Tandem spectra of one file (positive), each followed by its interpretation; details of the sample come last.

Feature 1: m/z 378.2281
81.070:62 "C6H9+"
93.070:121 "C7H9+"
95.049:678 "C6H7O+"
95.086:206 "C7H11+"
121.101:287 "C9H13+"
137.096:194 "C9H13O+"
139.112:321 "C9H15O+"
156.139:68 "C9H18NO+"
165.091:1000 "C10H13O2+"
361.202:56 "C21H29O5+ (NH3 lost)"
Assignment: The ion is C21H32NO5+. RT 525 s.

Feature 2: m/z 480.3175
97.101:117 "C7H13+"
125.096:153 "C8H13O+"
139.112:129 "C9H15O+"
169.123:120 "C10H17O2+"
183.138:157 "C11H19O2+"
201.112:1000 "C10H17O4+"
215.128:902 "C11H19O4+"
289.165:211 "C14H25O6+"
303.181:122 "C15H27O6+"
445.282:177
Assignment: Ion C23H46NO9+, likely [M+NH4]+ of C23H42O9; structure open. RT 526 s.

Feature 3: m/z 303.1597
95.086:102 "C7H11+"
201.091:167 "C13H13O2+"
202.099:184 "C13H14O2+•"
203.107:286 "C13H15O2+"
227.107:158 "C15H15O2+ (C3H8O2 lost)"
241.180:142
243.138:128 "C16H19O2+ (C2H4O2 lost)"
245.118:692 "C15H17O3+ (C3H6O lost)"
261.149:184 "C16H21O3+ (C2H2O lost)"
303.160:1000 "C18H23O4+ (precursor)"
Assignment: The ion is C18H23O4+. RT 526 s.

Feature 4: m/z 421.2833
80.050:90 "C5H6N+"
91.054:56 "C7H7+"
93.070:62 "C7H9+"
94.065:362 "C6H8N+"
95.086:61 "C7H11+"
105.070:56 "C8H9+"
119.086:77 "C9H11+"
142.027:102 "C2H9NO4P+"
262.253:1000 "C18H32N+"
280.264:120 "C18H34NO+"
Assignment: Ion C20H42N2O5P+, likely [M+H]+ of C20H41N2O5P; structure open. RT 527 s.
Chance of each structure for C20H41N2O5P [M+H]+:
CCCCCCCCCC=CCCC=CC(O)C(N)COP(=O)(O)OCCN (in silico): 0.16
other: 0.84

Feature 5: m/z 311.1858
109.065:74 "C7H9O+"
159.081:65 "C11H11O+"
173.096:142
191.107:94 "C12H15O2+"
201.091:176
219.102:112
233.154:84 "C15H21O2+ (C2H6O3 lost)"
247.170:184 "C16H23O2+ (CH2O2 + H2O lost)"
275.165:1000 "C17H23O3+ (2 H2O lost)"
293.176:259 "C17H25O4+ (H2O lost)"
Assignment: Ion C17H27O5+, likely [M+H]+ of C17H26O5; structure open. RT 527 s.

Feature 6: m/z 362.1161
91.054:194
97.065:50
121.065:470 "C8H9O+"
127.039:69
138.995:1000 "C7H4ClO+"
161.096:143 "C11H13O+"
219.175:69
270.243:101
276.079:282 "C15H15ClNO2+ (C4H6O2 lost)"
316.110:518 "C18H19ClNO2+ (CH2O2 lost)"
Assignment: Tentative: bezafibrate (C19H20ClNO4, [M+H]+), CC(C)(Oc1ccc(CCNC(=O)c2ccc(Cl)cc2)cc1)C(=O)O, or a close isomer. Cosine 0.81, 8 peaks. RT 528 s.

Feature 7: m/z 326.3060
95.049:32
99.044:204 "C5H7O2+"
123.081:46 "C8H11O+"
141.091:1000 "C8H13O2+"
186.222:65 "C12H28N+"
326.306:545 "C20H40NO2+ (precursor)"
Assignment: The ion is C20H40NO2+. RT 528 s.

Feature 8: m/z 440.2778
79.055:185 "C6H7+"
86.097:189 "C5H12N+"
93.070:238 "C7H9+"
95.086:152 "C7H11+"
100.112:273 "C6H14N+"
104.107:900 "C5H14NO+"
121.101:178 "C9H13+"
144.102:256 "C7H14NO2+"
184.074:1000 "C5H15NO4P+"
236.150:387
Assignment: Level 3: LPC 12:0 | C20H42NO7P | [M+H]+. RT 529 s.

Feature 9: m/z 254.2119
81.070:271 "C6H9+"
87.044:305 "C4H7O2+"
95.086:356 "C7H11+"
109.101:261 "C8H13+"
121.101:221 "C9H13+"
135.117:217 "C10H15+"
208.207:346 "C14H26N+ (CH2O2 lost)"
218.163:216
236.173:345
254.212:1000 "C15H28NO2+ (precursor)"
Assignment: The ion is C15H28NO2+. RT 532 s.

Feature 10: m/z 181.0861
107.049:47 "C7H7O+ (C3H6O2 lost)"
111.044:112 "C6H7O2+ (C4H6O lost)"
121.065:56 "C8H9O+ (C2H4O2 lost)"
125.023:188 "C6H5O3+ (C4H8 lost)"
126.031:100 "C6H6O3+•"
135.081:135 "C9H11O+ (CH2O2 lost)"
139.039:1000 "C7H7O3+ (C3H6 lost)"
153.055:65 "C8H9O3+ (C2H4 lost)"
163.076:640 "C10H11O2+ (H2O lost)"
181.086:561 "C10H13O3+ (precursor)"
Assignment: Ion C10H13O3+, likely [M+H]+ of C10H12O3; structure open. RT 532 s.

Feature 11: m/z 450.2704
83.086:307 "C6H11+"
109.101:219 "C8H13+"
111.081:224 "C7H11O+"
125.096:407 "C8H13O+"
175.097:329 "C8H15O4+"
203.128:233 "C10H19O4+"
213.112:1000 "C11H17O4+"
231.123:355 "C11H19O5+"
259.155:228 "C13H23O5+"
415.234:756 "C21H35O8+ (H2O + NH3 lost)"
Assignment: Ion C21H40NO9+, likely [M+NH4]+ of C21H36O9; structure open. RT 535 s.

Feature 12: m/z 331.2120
83.086:282 "C6H11+"
97.101:439 "C7H13+"
107.086:144 "C8H11+"
111.081:126 "C7H11O+"
125.096:648 "C8H13O+"
135.081:84 "C9H11O+"
143.107:127 "C8H15O2+"
171.102:132 "C9H15O3+"
175.097:358 "C8H15O4+"
189.112:1000 "C9H17O4+"
Assignment: Ion C17H31O6+, likely [M+H]+ of C17H30O6; structure open. RT 536 s.

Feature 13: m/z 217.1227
83.049:114 "C5H7O+"
111.044:1000 "C6H7O2+"
131.086:101 "C10H11+ (C4H6O2 lost)"
156.094:162 "C12H12+•"
157.102:579 "C12H13+ (C2H4O2 lost)"
171.117:636 "C13H15+ (CH2O2 lost)"
175.112:154 "C12H15O+ (C2H2O lost)"
189.128:425 "C13H17O+ (CO lost)"
199.112:324 "C14H15O+ (H2O lost)"
217.123:561 "C14H17O2+ (precursor)"
Assignment: The ion is C14H17O2+. RT 536 s.

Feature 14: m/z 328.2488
81.070:39
95.086:45
99.081:47
123.081:47 "C8H11O+"
140.107:281 "C8H14NO+"
141.091:44
158.118:1000 "C8H16NO2+"
176.128:447 "C8H18NO3+"
310.238:128 "C18H32NO3+ (H2O lost)"
328.249:351 "C18H34NO4+ (precursor)"
Assignment: Level 3: C18H33NO4 | [M+H]+ | CC(C)CC1NC(=O)CCCCCCCC(C)OC(=O)CC1O or isomer. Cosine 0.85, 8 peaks. RT 536 s.

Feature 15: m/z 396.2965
89.060:902 "C4H9O2+"
133.086:442
135.117:691 "C10H15+"
153.128:714 "C10H17O+"
195.123:403 "C8H19O5+"
197.154:1000 "C12H21O2+"
215.165:174 "C12H23O3+"
259.191:238
347.243:542 "C18H35O6+ (CH7NO lost)"
379.268:270
Assignment: Ion C19H42NO7+, likely [M+NH4]+ of C19H38O7; structure open. Class: Fatty Acyls. RT 537 s.
Chance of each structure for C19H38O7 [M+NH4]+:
COC(=O)CCCCCCCCCOCCOCCOCCOCCO (in silico): 0.10
other: 0.90

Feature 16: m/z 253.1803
107.086:424 "C8H11+"
135.081:464 "C9H11O+"
159.117:328 "C12H15+ (C3H10O3 lost)"
175.148:412 "C13H19+ (C2H6O3 lost)"
177.128:316 "C12H17O+ (C3H8O2 lost)"
193.159:355 "C13H21O+ (C2H4O2 lost)"
207.138:351 "C13H19O2+ (C2H6O lost)"
217.159:1000 "C15H21O+ (2 H2O lost)"
235.170:601 "C15H23O2+ (H2O lost)"
253.181:340 "C15H25O3+ (precursor)"
Assignment: The ion is C15H25O3+. RT 537 s.

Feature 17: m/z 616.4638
99.081:43 "C6H11O+"
101.096:44 "C6H13O+"
115.076:118 "C6H11O2+"
117.091:1000 "C6H13O2+"
175.133:398 "C9H19O3+"
229.144:60 "C12H21O4+"
233.175:137 "C12H25O4+"
291.217:33
Assignment: [M+NH4]+ of C30H62O11: PPG (10), CC(O)COC(C)COC(C)COC(C)COC(C)COC(C)COC(C)COC(C)COC(C)COC(C)CO, or an isomer much like it. RT 538 s.
Chance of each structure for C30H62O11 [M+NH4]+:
PPG (10), CC(O)COC(C)COC(C)COC(C)COC(C)COC(C)COC(C)COC(C)COC(C)COC(C)CO: 0.48
CC(O)COC(C)COC(C)COC(C)COC(C)COCC(C)OCC(C)OCC(C)OCC(C)OCC(C)O: 0.10
other: 0.42

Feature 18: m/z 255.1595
95.086:56 "C7H11+"
125.023:246 "C6H5O3+"
143.034:127 "C6H7O4+"
153.091:116 "C9H13O2+"
167.143:64 "C11H19O+ (C3H4O3 lost)"
181.086:728 "C10H13O3+ (C4H10O lost)"
199.097:1000 "C10H15O4+ (C4H8 lost)"
214.217:477
237.148:81 "C14H21O3+ (H2O lost)"
255.159:235 "C14H23O4+ (precursor)"
Assignment: Ion C14H23O4+, likely [M+H]+ of C14H22O4; structure open. RT 538 s.

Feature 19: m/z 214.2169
81.070:124 "C6H9+"
83.086:72 "C6H11+"
85.101:8 "C6H13+"
95.086:177 "C7H11+"
97.101:62 "C7H13+"
109.101:87 "C8H13+"
123.117:27
196.206:42 "C13H26N+ (H2O lost)"
197.190:10 "C13H25O+ (NH3 lost)"
214.217:1000 "C13H28NO+ (precursor)"
Assignment: The ion is C13H28NO+. RT 540 s.

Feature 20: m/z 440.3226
89.060:1000 "C4H9O2+"
95.086:184 "C7H11+"
107.086:231 "C8H11+"
133.086:711
135.117:582 "C10H15+"
153.128:609 "C10H17O+"
185.154:174 "C11H21O2+"
197.154:879 "C12H21O2+"
239.149:338 "C10H23O6+"
391.270:289 "C20H39O7+ (CH7NO lost)"
Assignment: Ion C21H46NO8+, likely [M+NH4]+ of C21H42O8; structure open. RT 540 s.

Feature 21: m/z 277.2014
171.138:1000 "C10H19O2+"
235.170:123
Assignment: Ion C14H29O5+, likely [M+H]+ of C14H28O5; structure open. RT 542 s.
Chance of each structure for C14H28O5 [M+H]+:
2-[2-(2-hydroxyethoxy)ethoxy]ethyl octanoate, CCCCCCCC(=O)OCCOCCOCCO: 0.17
other: 0.83

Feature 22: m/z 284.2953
85.065:80 "C5H9O+"
127.112:1000 "C8H15O+"
158.191:142 "C10H24N+"
284.295:365 "C18H38NO+ (precursor)"
Assignment: The ion is C18H38NO+. RT 543 s.

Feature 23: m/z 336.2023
97.101:195 "C7H13+"
107.086:96 "C8H11+"
117.055:1000 "C5H9O3+"
125.096:315 "C8H13O+"
153.091:92 "C9H13O2+"
203.128:461 "C10H19O4+"
229.144:530 "C12H21O4+"
257.175:213 "C14H25O4+ (CH5NO3 lost)"
287.186:88
305.160:213 "C14H25O7+ (CH5N lost)"
Assignment: Ion C15H30NO7+, likely [M+NH4]+ of C15H26O7; structure open. RT 545 s.

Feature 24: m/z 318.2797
84.081:50 "C5H10N+"
91.054:398 "C7H7+"
109.101:57 "C8H13+"
127.112:118 "C8H15O+"
136.112:45 "C9H14N+"
183.175:1000 "C12H23O+"
226.217:83 "C14H28NO+ (C7H8 lost)"
318.280:884 "C21H36NO+ (precursor)"
Assignment: The ion is C21H36NO+. RT 545 s.

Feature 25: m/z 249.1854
133.101:74
147.117:75 "C11H15+"
161.096:338 "C11H13O+ (C5H12O lost)"
175.112:68 "C12H15O+ (C4H10O lost)"
189.128:72 "C13H17O+ (C3H8O lost)"
189.164:65 "C14H21+ (C2H4O2 lost)"
191.143:82 "C13H19O+ (C3H6O lost)"
213.164:63 "C16H21+ (2 H2O lost)"
231.175:1000 "C16H23O+ (H2O lost)"
249.185:572 "C16H25O2+ (precursor)"
Assignment: Ion C16H25O2+, likely [M+H]+ of C16H24O2; structure open. RT 545 s.
Chance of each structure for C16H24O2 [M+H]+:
CC1=C2CC3CC(CO)C(C)C2(CC1=O)C3(C)C: 0.13
CCCC1CCC2=C(CCC3(C)C2=CCC3O)O1: 0.08
CC1(C)CCCC2(C)C1=CC(=O)C1(C)OCCC21: 0.04
other: 0.75

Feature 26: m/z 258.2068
81.070:97 "C6H9+"
83.086:75 "C6H11+"
95.086:84 "C7H11+"
107.086:86 "C8H11+"
121.101:69 "C9H13+"
163.148:230 "C12H19+ (C2H9NO3 lost)"
173.133:87 "C13H17+ (CH11NO3 lost)"
180.175:241 "C12H22N+ (C2H6O3 lost)"
181.159:109 "C12H21O+ (C2H7NO2 lost)"
226.180:1000 "C13H24NO2+ (CH4O lost)"
Assignment: The ion is C14H28NO3+. Class: Fatty Acyls. RT 547 s.

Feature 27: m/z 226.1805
81.070:231 "C6H9+"
83.086:226 "C6H11+"
93.070:110 "C7H9+"
95.086:215 "C7H11+"
97.101:175 "C7H13+"
107.086:169 "C8H11+"
121.101:140 "C9H13+"
163.148:300 "C12H19+ (CH5NO2 lost)"
180.175:738 "C12H22N+ (CH2O2 lost)"
226.180:1000 "C13H24NO2+ (precursor)"
Assignment: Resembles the [M+H-H2O]+ spectrum of Brassylic acid (O=C(O)CCCCCCCCCCCC(=O)O, m/z 227.1642); the precursor differs by +HN -O. Ion formula C13H24NO2+. Suggests O replaced by NH (such as acid to amide). The scaffold is a hypothesis. Possibly an in-source product of scan 26. RT 548 s.

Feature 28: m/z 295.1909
123.081:247 "C8H11O+"
133.101:233
137.060:239 "C8H9O2+"
189.128:1000 "C13H17O+"
217.159:304 "C15H21O+ (C2H6O3 lost)"
221.118:384 "C13H17O3+ (C4H10O lost)"
239.128:238 "C13H19O4+ (C4H8 lost)"
259.170:382 "C17H23O2+ (2 H2O lost)"
277.180:693 "C17H25O3+ (H2O lost)"
295.190:572 "C17H27O4+ (precursor)"
Assignment: Ion C17H27O4+, likely [M+H]+ of C17H26O4; structure open. RT 552 s.

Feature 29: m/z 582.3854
97.101:52 "C7H13+"
121.101:45 "C9H13+"
125.096:60 "C8H13O+"
139.112:106 "C9H15O+"
183.138:161 "C11H19O2+"
199.133:42 "C11H19O3+"
215.128:1000 "C11H19O4+"
259.154:106 "C13H23O5+"
303.180:63 "C15H27O6+"
391.233:105 "C19H35O8+"
Assignment: Ion C28H56NO11+, likely [M+NH4]+ of C28H52O11; structure open. RT 552 s.

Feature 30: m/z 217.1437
79.054:66 "C6H7+"
83.086:174 "C6H11+"
93.070:69 "C7H9+"
97.101:712 "C7H13+"
107.086:284 "C8H11+"
125.096:1000 "C8H13O+ (C3H8O3 lost)"
135.081:229 "C9H11O+ (C2H10O3 lost)"
153.091:188 "C9H13O2+ (C2H8O2 lost)"
157.123:87 "C9H17O2+ (C2H4O2 lost)"
203.128:543 "C10H19O4+ (CH2 lost)"
Assignment: Ion C11H21O4+, likely [M+H]+ of C11H20O4; structure open. Class: Fatty Acyls. RT 554 s.
Chance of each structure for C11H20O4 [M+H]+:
Dimethyl azelate, COC(=O)CCCCCCCC(=O)OC: 0.58
10-Methoxy-10-oxodecanoic acid, COC(=O)CCCCCCCCC(=O)O: 0.04
other: 0.38

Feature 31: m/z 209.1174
107.086:168 "C8H11+"
111.044:249 "C6H7O2+ (C6H10O lost)"
121.101:163 "C9H13+ (C3H4O3 lost)"
125.060:157 "C7H9O2+ (C5H8O lost)"
149.096:151 "C10H13O+ (C2H4O2 lost)"
153.055:306 "C8H9O3+ (C4H8 lost)"
163.112:224 "C11H15O+ (CH2O2 lost)"
181.122:263 "C11H17O2+ (CO lost)"
191.107:287 "C12H15O2+ (H2O lost)"
209.118:1000 "C12H17O3+ (precursor)"
Assignment: The ion is C12H17O3+. RT 555 s.

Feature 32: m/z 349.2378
119.086:314 "C9H11+"
131.086:337 "C10H11+"
145.101:347 "C11H13+"
159.117:352 "C12H15+"
173.133:407 "C13H17+"
215.180:1000 "C16H23+"
229.195:505 "C17H25+"
239.180:587 "C18H23+"
257.190:937 "C18H25O+ (C3H8O3 lost)"
349.237:391 "C21H33O4+ (precursor)"
Assignment: The ion is C21H33O4+. RT 556 s.

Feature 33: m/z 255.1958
95.086:305 "C7H11+"
107.086:392 "C8H11+"
109.101:638 "C8H13+"
121.101:417 "C9H13+"
161.133:279 "C12H17+ (C3H10O3 lost)"
179.143:283 "C12H19O+ (C3H8O2 lost)"
191.180:783 "C14H23+ (CH2O2 + H2O lost)"
209.117:418
219.175:458 "C15H23O+ (2 H2O lost)"
237.185:1000 "C15H25O2+ (H2O lost)"
Assignment: The ion is C15H27O3+. RT 556 s.

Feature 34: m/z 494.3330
97.101:73 "C7H13+"
121.101:51 "C9H13+"
125.096:78 "C8H13O+"
139.112:69 "C9H15O+"
183.138:131 "C11H19O2+"
215.128:1000 "C11H19O4+"
289.201:122 "C15H29O5+"
303.181:197 "C15H27O6+"
459.296:88 "C24H43O8+ (H2O + NH3 lost)"
462.359:62
Assignment: Ion C24H48NO9+, likely [M+NH4]+ of C24H44O9; structure open. RT 558 s.

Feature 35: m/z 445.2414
261.131:22 "C10H22NaO6+"
275.111:18 "C10H20NaO7+"
319.137:300 "C12H24NaO8+"
387.236:110 "C18H36NaO7+ (C2H2O2 lost)"
445.242:1000 "C20H38NaO9+ (precursor)"
Assignment: Ion C20H38NaO9+, likely [M+Na]+ of C20H38O9; structure open. RT 558 s.
Chance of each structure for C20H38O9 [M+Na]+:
CCCCCCCC(=O)OCCOCCOCCOCCOCCOCC(=O)O: 0.45
CCCCC(CC)C(=O)OCCOCCOCCOCCOCCOCC(=O)O: 0.26
other: 0.29

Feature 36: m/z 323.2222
91.054:339 "C7H7+"
119.086:383 "C9H11+"
121.101:488 "C9H13+"
131.086:315 "C10H11+"
133.101:1000
135.117:331 "C10H15+"
147.117:688 "C11H15+"
213.164:878 "C16H21+"
231.175:943 "C16H23O+ (C3H8O3 lost)"
323.222:561 "C19H31O4+ (precursor)"
Assignment: The ion is C19H31O4+. RT 558 s.

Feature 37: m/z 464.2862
97.101:356 "C7H13+"
107.086:338 "C8H11+"
109.101:401 "C8H13+"
125.096:606 "C8H13O+"
135.117:360 "C10H15+"
189.113:377 "C9H17O4+"
227.128:1000 "C12H19O4+"
245.139:360 "C12H21O5+"
428.280:282
429.249:757 "C22H37O8+ (H2O + NH3 lost)"
Assignment: The ion is C22H42NO9+. RT 562 s.

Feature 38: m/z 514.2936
86.097:240 "C5H12N+"
104.107:884 "C5H14NO+"
125.000:109 "C2H6O4P+"
184.074:1000 "C5H15NO4P+"
496.283:70 "C26H43NO6P+ (H2O lost)"
514.293:143 "C26H45NO7P+ (precursor)"
Assignment: lysophosphatidylcholine; LPC 18:5; C26H44NO7P; [M+H]+. RT 562 s.

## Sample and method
Source given for the study: environmental samples
MS platform: Q Exactive
Study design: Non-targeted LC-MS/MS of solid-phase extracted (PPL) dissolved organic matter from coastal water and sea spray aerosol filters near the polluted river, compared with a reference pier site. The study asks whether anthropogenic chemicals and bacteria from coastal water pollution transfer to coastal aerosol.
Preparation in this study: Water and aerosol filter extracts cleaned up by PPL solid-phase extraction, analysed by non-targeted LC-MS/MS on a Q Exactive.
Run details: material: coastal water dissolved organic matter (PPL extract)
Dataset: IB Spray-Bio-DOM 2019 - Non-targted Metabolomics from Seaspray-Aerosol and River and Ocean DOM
